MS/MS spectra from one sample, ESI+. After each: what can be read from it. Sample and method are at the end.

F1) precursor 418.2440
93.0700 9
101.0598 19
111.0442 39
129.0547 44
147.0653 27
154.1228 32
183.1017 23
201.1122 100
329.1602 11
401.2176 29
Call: Assigned ions: 201.1122 C10H17O4+, 154.1228 C9H16NO+, 129.0547 C6H9O3+, 111.0442 C6H7O2+. Ion formula C20H36NO8+; adduct and structure open. Retention 739 s.

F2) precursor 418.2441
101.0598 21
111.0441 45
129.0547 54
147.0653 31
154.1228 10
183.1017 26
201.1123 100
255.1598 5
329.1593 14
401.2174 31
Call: Ion formula C20H36NO8+; adduct and structure open. Retention 733 s.

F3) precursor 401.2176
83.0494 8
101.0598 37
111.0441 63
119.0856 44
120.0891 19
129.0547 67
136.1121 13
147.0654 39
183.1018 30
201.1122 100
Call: Fragments: 201.1122 C10H17O4+, 147.0654 C6H11O4+, 129.0547 C6H9O3+, 119.0856 C9H11+, 111.0441 C6H7O2+, 101.0598 C5H9O2+. Ion formula C20H33O8+; adduct and structure open. Retention 736 s.

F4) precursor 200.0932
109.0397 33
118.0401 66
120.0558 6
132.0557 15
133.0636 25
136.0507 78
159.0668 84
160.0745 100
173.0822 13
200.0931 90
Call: Ion formula C10H10N5+; adduct and structure open. Retention 738 s.

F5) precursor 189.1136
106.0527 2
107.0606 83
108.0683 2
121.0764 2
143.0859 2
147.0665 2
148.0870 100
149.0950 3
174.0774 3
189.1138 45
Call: Peaks explained: 148.0870 C8H10N3+, 107.0606 C6H7N2+. Ion formula C10H13N4+; adduct and structure open. Retention 733 s.

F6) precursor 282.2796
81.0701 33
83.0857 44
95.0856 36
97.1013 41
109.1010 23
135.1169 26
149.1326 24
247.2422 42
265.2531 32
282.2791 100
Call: Ion formula C18H36NO+; adduct and structure open. Likely class: Fatty Acyls. Retention 734 s.

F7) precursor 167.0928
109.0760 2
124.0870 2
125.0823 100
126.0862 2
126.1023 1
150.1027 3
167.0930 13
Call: Likely formula C7H10N4O ([M+H]+, ion C7H11N4O+). Likely class: Organonitrogen compounds. Retention 741 s.
Possible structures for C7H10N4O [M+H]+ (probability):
CC(=O)Nc1nc(C)nc(C)n1 (in silico) (0.06)
CC(=O)Nc1nnc(C)c(C)n1 (in silico) (0.05)
N-[6-(methylamino)pyrimidin-4-yl]acetamide, CNc1cc(NC(C)=O)ncn1 (0.04)
not listed (0.85)

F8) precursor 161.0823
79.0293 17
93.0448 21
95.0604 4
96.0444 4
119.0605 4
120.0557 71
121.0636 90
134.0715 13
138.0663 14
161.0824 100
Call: Ion formula C8H9N4+; adduct and structure open. Retention 736 s.

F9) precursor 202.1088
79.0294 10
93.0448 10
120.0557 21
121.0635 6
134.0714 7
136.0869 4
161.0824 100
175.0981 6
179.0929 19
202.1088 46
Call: Ion formula C10H12N5+; adduct and structure open. Retention 736 s.

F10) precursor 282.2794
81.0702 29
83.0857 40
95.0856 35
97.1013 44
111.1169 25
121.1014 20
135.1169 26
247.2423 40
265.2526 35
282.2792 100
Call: Ion formula C18H36NO+; adduct and structure open. Likely class: Fatty Acyls. Retention 740 s.

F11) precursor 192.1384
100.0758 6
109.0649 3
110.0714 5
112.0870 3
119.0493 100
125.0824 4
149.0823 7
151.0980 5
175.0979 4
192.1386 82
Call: Ion formula C12H18NO+; adduct and structure open. Likely class: Benzene and substituted derivatives. Retention 738 s.

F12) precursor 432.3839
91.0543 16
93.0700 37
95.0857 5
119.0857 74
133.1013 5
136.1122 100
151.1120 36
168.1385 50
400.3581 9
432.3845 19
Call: Likely formula C28H49NO2 ([M+H]+, ion C28H50NO2+). Retention 741 s.

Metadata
Source given for the study: environmental samples
Mass spectrometer: Q Exactive
Study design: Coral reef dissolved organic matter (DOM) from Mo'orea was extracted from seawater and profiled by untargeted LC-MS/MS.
Material: seawater DOM (PPL extract)
Setting: coral reef, Mo'orea
Method: Q Exactive LC-MS/MS, PPL extract
Dataset: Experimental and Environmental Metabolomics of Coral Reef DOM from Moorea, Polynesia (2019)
